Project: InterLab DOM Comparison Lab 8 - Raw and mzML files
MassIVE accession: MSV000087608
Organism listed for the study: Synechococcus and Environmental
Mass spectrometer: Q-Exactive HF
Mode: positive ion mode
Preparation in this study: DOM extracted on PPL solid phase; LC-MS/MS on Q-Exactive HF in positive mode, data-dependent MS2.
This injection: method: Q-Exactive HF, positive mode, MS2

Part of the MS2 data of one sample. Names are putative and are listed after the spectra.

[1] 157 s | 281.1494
strong (>30%): 180.1018 [C10H14NO2+ loss of C4H7NO2] 281.1490 [precursor] 120.0810 [C8H10N+ loss of C6H11NO4]
medium (5-30%): 74.0607 [C3H8NO+] 221.1282 [C12H17N2O2+ loss of C2H4O2] 263.1388 [C14H19N2O3+ loss of H2O] 217.1571 84.0449 [C4H6NO+ loss of C10H15NO3]
weak (<5%): 84.0813 [C5H10N+ loss of C9H11NO4] 263.1020 203.1176 [C12H15N2O+ loss of C2H6O3] 249.1227 56.0503 [C3H6N+] 163.0753 [C10H11O2+ loss of C4H10N2O2]
[2] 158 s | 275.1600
strong (>30%): 146.1175 [C7H16NO2+ loss of C5H7NO3] 215.1390 [C10H19N2O3+ loss of C2H4O2] 86.0970 [C5H12N+ loss of C7H11NO5] 102.0554 [C4H8NO2+ loss of C8H15NO3]
medium (5-30%): 243.1336 [C11H19N2O4+ loss of CH4O] 226.1073 [C11H16NO4+ loss of CH7NO] 275.1607 [precursor] 166.0863 [C9H12NO2+ loss of C3H11NO3] 201.1236 [C9H17N2O3+ loss of C3H6O2] 141.1022 [C7H13N2O+ loss of C5H10O4] 257.1284 170.1172 [C9H16NO2+ loss of C3H7NO3] 60.0451 [C2H6NO+] 257.1497 [C12H21N2O4+ loss of H2O] 183.1130 [C9H15N2O2+ loss of C3H8O3] 243.1126 257.0921 113.0599 [C6H9O2+ loss of C6H14N2O3]
weak (<5%): 198.1127 [C10H16NO3+ loss of C2H7NO2] 88.0398 [C3H6NO2+ loss of C9H17NO3] 229.1218 127.0392 215.1067 99.0443 69.0706 81.0342 87.0445 257.1154
[3] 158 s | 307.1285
strong (>30%): 307.1290 [precursor]
medium (5-30%): 289.1181 [C15H17N2O4+ loss of H2O] 275.1389 247.1079 [C13H15N2O3+ loss of C2H4O2] 206.1175 [C12H16NO2+ loss of C3H3NO3] 216.8264 289.1548 230.0813 [C13H12NO3+ loss of C2H7NO2] 275.1023 [C14H15N2O4+ loss of CH4O] 247.1443 261.1239 [C14H17N2O3+ loss of CH2O2]
weak (<5%): 290.1018 216.8132 202.0863 [C12H12NO2+ loss of C3H7NO3] 289.0813 263.1389 [C14H19N2O3+ loss of CO2] 262.1076 [C14H16NO4+ loss of CH3NO] 229.0970 [C13H13N2O2+ loss of C2H6O3] 218.1172 [C13H16NO2+ loss of C2H3NO3] 243.1134 [C14H15N2O2+ loss of CH2O2 + H2O] 187.0864 [C11H11N2O+ loss of C4H8O4] 233.1285 [C13H17N2O2+ loss of C2H2O3] 215.1177 [C13H15N2O+ loss of C2H4O4] 245.1285 [C14H17N2O2+ loss of CH2O3] 111.0443 [C6H7O2+ loss of C9H12N2O3] 271.1079 [C15H15N2O3+ loss of 2 H2O] 244.0966 [C14H14NO3+ loss of CH5NO2] 168.0655 [C8H10NO3+ loss of C7H9NO2] 204.0653 [C11H10NO3+ loss of C4H9NO2] 161.0961 [C11H13O+ loss of C4H6N2O4] 246.1123 [C14H16NO3+ loss of CH3NO2] 124.0760 [C7H10NO+ loss of C8H9NO4] 258.0765 [C14H12NO4+ loss of CH7NO] 140.0704 [C7H10NO2+ loss of C8H9NO3] 261.1100 70.0657 [C4H8N+]
[4] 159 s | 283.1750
strong (>30%): 89.0602 [C4H9O2+ from *CCOCCO] 133.0860 [C6H13O3+ from *CCOCCOCCO]
medium (5-30%): 283.1760 [precursor] 177.1121 [C8H17O4+ from *CCOCCOCCOCCO]
[5] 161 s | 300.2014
strong (>30%): 89.0602 [C4H9O2+ from *CCOCCO] 283.1750 [C12H27O7+ loss of NH3] 133.0860 [C6H13O3+ from *CCOCCOCCO]
medium (5-30%): 177.1121 216.2650 300.1976
weak (<5%): 195.1229

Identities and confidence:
1 (281.1494): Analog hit: H-Thr-Phe-OH | CC(O)C(N)C(=O)NC(Cc1ccccc1)C(=O)O | [M+H]+ | delta +14.0157 | +CH2. Likely C14H20N2O4, observed as [M+H]+. Treat the relationship as a lead only.
2 (275.1600): Ion C12H23N2O5+, likely [M+H]+ of C12H22N2O5; structure open. Likely class: Carboxylic acids and derivatives. Estimated probability 0.99.
3 (307.1285): Ion formula C15H19N2O5+; adduct and structure open. Estimated probability 0.96.
4 (283.1750): Level 2: Hexaethylene glycol | C12H26O7 | [M+H]+ | C(COCCOCCO)OCCOCCOCCO Co-elutes with 5, which gives this ion as a fragment: possibly formed in the source.
5 (300.2014): Hexaethylene glycol, OCCOCCOCCOCCOCCOCCO; C12H26O7, [M+NH4]+. No standard was run. Likely class: Organooxygen compounds.
Chance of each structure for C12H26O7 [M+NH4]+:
- Hexaethylene glycol, OCCOCCOCCOCCOCCOCCO 94%
- something else 6%
